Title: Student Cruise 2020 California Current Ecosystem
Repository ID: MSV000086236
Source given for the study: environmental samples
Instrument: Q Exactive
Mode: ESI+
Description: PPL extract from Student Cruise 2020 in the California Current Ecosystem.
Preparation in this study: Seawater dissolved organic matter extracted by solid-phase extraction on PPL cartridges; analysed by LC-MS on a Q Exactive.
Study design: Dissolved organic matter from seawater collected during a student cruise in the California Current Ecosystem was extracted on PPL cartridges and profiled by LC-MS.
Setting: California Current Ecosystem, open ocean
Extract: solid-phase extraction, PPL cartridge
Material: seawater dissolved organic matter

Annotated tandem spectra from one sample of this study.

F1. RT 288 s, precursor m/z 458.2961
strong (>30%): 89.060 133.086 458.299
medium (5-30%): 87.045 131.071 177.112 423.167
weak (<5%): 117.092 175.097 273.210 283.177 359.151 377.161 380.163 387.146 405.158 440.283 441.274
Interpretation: The ion is C20H44NO10+. Class: Organooxygen compounds. Estimated probability 0.98.
Peaks: m/z 87.045 C4H7O2+; m/z 89.060 C4H9O2+; m/z 131.071 C6H11O3+; m/z 133.086 C6H13O3+; m/z 177.112 C8H17O4+; m/z 458.299 precursor

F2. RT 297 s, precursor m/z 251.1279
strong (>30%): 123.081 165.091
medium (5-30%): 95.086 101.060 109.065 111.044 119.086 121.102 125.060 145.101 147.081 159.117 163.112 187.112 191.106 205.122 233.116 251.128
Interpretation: The ion is C14H19O4+. Estimated probability 1.00.
Peaks: m/z 95.086 C7H11+; m/z 101.060 C5H9O2+; m/z 109.065 C7H9O+; m/z 111.044 C6H7O2+; m/z 119.086 C9H11+; m/z 125.060 C7H9O2+; m/z 145.101 C11H13+; m/z 147.081 C10H11O+; m/z 159.117 C12H15+ loss of C2H4O4; m/z 163.112 C11H15O+ loss of C3H4O3; m/z 165.091 C10H13O2+ loss of C4H6O2; m/z 187.112 C13H15O+ loss of CH2O2 + H2O; m/z 205.122 C13H17O2+ loss of CH2O2; m/z 251.128 precursor

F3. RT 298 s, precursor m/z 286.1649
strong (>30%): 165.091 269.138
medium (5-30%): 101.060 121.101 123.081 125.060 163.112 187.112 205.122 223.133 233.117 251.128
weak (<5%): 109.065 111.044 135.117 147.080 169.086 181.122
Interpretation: C14H24NO5+; most likely C14H20O5 as [M+NH4]+. No structure assigned. Estimated probability 0.99.
Peaks: m/z 101.060 C5H9O2+; m/z 111.044 C6H7O2+; m/z 125.060 C7H9O2+; m/z 135.117 C10H15+; m/z 163.112 C11H15O+; m/z 165.091 C10H13O2+; m/z 187.112 C13H15O+ loss of CH9NO4; m/z 205.122 C13H17O2+ loss of CH7NO3; m/z 223.133 C13H19O3+ loss of CH5NO2; m/z 233.117 C14H17O3+ loss of 2 H2O + NH3

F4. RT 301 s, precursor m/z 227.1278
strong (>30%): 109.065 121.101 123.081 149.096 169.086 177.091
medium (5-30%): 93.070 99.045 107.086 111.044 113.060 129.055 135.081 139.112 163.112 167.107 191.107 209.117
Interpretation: The ion is C12H19O4+. Estimated probability 1.00.
Peaks: m/z 93.070 C7H9+; m/z 99.045 C5H7O2+; m/z 107.086 C8H11+; m/z 109.065 C7H9O+; m/z 111.044 C6H7O2+; m/z 113.060 C6H9O2+; m/z 129.055 C6H9O3+ loss of C6H10O; m/z 135.081 C9H11O+ loss of C3H8O3; m/z 139.112 C9H15O+ loss of C3H4O3; m/z 149.096 C10H13O+ loss of C2H6O3; m/z 163.112 C11H15O+ loss of CH2O2 + H2O; m/z 167.107 C10H15O2+ loss of C2H4O2; m/z 169.086 C9H13O3+ loss of C3H6O; m/z 177.091 C11H13O2+ loss of CH6O2; m/z 191.107 C12H15O2+ loss of 2 H2O; m/z 209.117 C12H17O3+ loss of H2O

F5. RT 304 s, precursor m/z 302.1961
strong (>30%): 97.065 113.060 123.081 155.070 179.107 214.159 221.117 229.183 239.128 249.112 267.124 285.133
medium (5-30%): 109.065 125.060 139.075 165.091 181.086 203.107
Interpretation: C15H28NO5+; most likely C15H24O5 as [M+NH4]+. No structure assigned. Estimated probability 0.96.
Peaks: m/z 97.065 C6H9O+; m/z 109.065 C7H9O+; m/z 113.060 C6H9O2+; m/z 125.060 C7H9O2+; m/z 139.075 C8H11O2+; m/z 155.070 C8H11O3+; m/z 165.091 C10H13O2+; m/z 203.107 C13H15O2+ loss of C2H13NO3; m/z 221.117 C13H17O3+ loss of C2H11NO2; m/z 239.128 C13H19O4+ loss of C2H9NO

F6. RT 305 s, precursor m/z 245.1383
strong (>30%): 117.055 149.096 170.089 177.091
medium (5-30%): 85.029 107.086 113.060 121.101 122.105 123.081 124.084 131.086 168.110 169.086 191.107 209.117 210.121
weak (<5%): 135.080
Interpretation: C12H21O5+; most likely C12H20O5 as [M+H]+. No structure assigned. Estimated probability 0.97.
Peaks: m/z 85.029 C4H5O2+; m/z 107.086 C8H11+; m/z 113.060 C6H9O2+; m/z 117.055 C5H9O3+; m/z 131.086 C10H11+; m/z 135.080 C9H11O+; m/z 149.096 C10H13O+ loss of C2H8O4; m/z 169.086 C9H13O3+ loss of C3H8O2; m/z 177.091 C11H13O2+ loss of CH8O3; m/z 191.107 C12H15O2+ loss of 3 H2O; m/z 209.117 C12H17O3+ loss of 2 H2O

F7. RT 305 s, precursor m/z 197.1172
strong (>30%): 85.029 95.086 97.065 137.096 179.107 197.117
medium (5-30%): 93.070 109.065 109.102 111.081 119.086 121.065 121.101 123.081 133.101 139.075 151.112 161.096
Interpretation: C11H17O3+; most likely C11H16O3 as [M+H]+. No structure assigned. Estimated probability 0.75.
Peaks: m/z 85.029 C4H5O2+; m/z 93.070 C7H9+; m/z 95.086 C7H11+; m/z 97.065 C6H9O+; m/z 109.065 C7H9O+ loss of C4H8O2; m/z 109.102 C8H13+ loss of C3H4O3; m/z 111.081 C7H11O+ loss of C4H6O2; m/z 119.086 C9H11+ loss of C2H6O3; m/z 121.065 C8H9O+ loss of C3H8O2; m/z 133.101 C10H13+ loss of CH2O2 + H2O; m/z 139.075 C8H11O2+ loss of C3H6O; m/z 151.112 C10H15O+ loss of CH2O2; m/z 161.096 C11H13O+ loss of 2 H2O; m/z 179.107 C11H15O2+ loss of H2O; m/z 197.117 precursor
Chance of each structure for C11H16O3 [M+H]+: 29% Loliolide, CC1(C)CC(O)CC2(C)OC(=O)C=C12; 71% none of these

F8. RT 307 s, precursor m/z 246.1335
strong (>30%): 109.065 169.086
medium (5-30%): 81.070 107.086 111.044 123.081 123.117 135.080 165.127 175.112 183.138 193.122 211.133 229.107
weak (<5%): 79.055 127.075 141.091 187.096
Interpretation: C11H20NO5+; most likely C11H16O5 as [M+NH4]+. No structure assigned. Estimated probability 0.99.
Peaks: m/z 81.070 C6H9+; m/z 107.086 C8H11+; m/z 109.065 C7H9O+; m/z 111.044 C6H7O2+; m/z 123.117 C9H15+; m/z 127.075 C7H11O2+; m/z 135.080 C9H11O+; m/z 141.091 C8H13O2+; m/z 169.086 C9H13O3+ loss of C2H7NO2; m/z 229.107 C11H17O5+ loss of NH3

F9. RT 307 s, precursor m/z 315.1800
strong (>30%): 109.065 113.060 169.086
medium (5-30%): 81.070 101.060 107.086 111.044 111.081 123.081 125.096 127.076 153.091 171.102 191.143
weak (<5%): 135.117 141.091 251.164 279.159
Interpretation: The ion is C16H27O6+. Estimated probability 0.91.
Peaks: m/z 81.070 C6H9+; m/z 101.060 C5H9O2+; m/z 107.086 C8H11+; m/z 109.065 C7H9O+; m/z 111.044 C6H7O2+; m/z 111.081 C7H11O+; m/z 113.060 C6H9O2+; m/z 125.096 C8H13O+; m/z 127.076 C7H11O2+; m/z 141.091 C8H13O2+; m/z 153.091 C9H13O2+; m/z 169.086 C9H13O3+; m/z 171.102 C9H15O3+; m/z 191.143 C13H19O+; m/z 251.164 C15H23O3+ loss of CH2O2 + H2O

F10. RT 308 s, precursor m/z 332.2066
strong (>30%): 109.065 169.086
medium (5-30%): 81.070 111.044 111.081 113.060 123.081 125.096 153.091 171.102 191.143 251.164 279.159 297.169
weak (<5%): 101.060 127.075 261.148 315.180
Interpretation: C16H30NO6+; most likely C16H26O6 as [M+NH4]+. No structure assigned. Estimated probability 0.96.
Peaks: m/z 81.070 C6H9+; m/z 101.060 C5H9O2+; m/z 109.065 C7H9O+; m/z 111.044 C6H7O2+; m/z 111.081 C7H11O+; m/z 113.060 C6H9O2+; m/z 125.096 C8H13O+; m/z 153.091 C9H13O2+; m/z 169.086 C9H13O3+; m/z 171.102 C9H15O3+; m/z 191.143 C13H19O+

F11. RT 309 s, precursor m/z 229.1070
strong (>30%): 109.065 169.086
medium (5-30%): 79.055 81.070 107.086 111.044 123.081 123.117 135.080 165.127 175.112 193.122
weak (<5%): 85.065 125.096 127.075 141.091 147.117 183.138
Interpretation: C11H17O5+; most likely C11H16O5 as [M+H]+. No structure assigned. Estimated probability 0.93.
Peaks: m/z 79.055 C6H7+; m/z 81.070 C6H9+; m/z 85.065 C5H9O+; m/z 107.086 C8H11+; m/z 109.065 C7H9O+; m/z 111.044 C6H7O2+; m/z 123.117 C9H15+; m/z 125.096 C8H13O+; m/z 127.075 C7H11O2+; m/z 135.080 C9H11O+ loss of C2H6O4; m/z 141.091 C8H13O2+ loss of C3H4O3; m/z 169.086 C9H13O3+ loss of C2H4O2

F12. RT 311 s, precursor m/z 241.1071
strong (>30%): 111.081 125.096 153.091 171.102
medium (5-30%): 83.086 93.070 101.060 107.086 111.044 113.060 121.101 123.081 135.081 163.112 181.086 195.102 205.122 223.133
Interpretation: The ion is C12H17O5+. Estimated probability 0.98.
Peaks: m/z 83.086 C6H11+; m/z 93.070 C7H9+; m/z 101.060 C5H9O2+; m/z 107.086 C8H11+; m/z 111.044 C6H7O2+; m/z 111.081 C7H11O+; m/z 113.060 C6H9O2+; m/z 125.096 C8H13O+; m/z 135.081 C9H11O+; m/z 153.091 C9H13O2+ loss of C3H4O3; m/z 163.112 C11H15O+ loss of CH2O4; m/z 171.102 C9H15O3+ loss of C3H2O2; m/z 181.086 C10H13O3+ loss of C2H4O2; m/z 195.102 C11H15O3+ loss of CH2O2
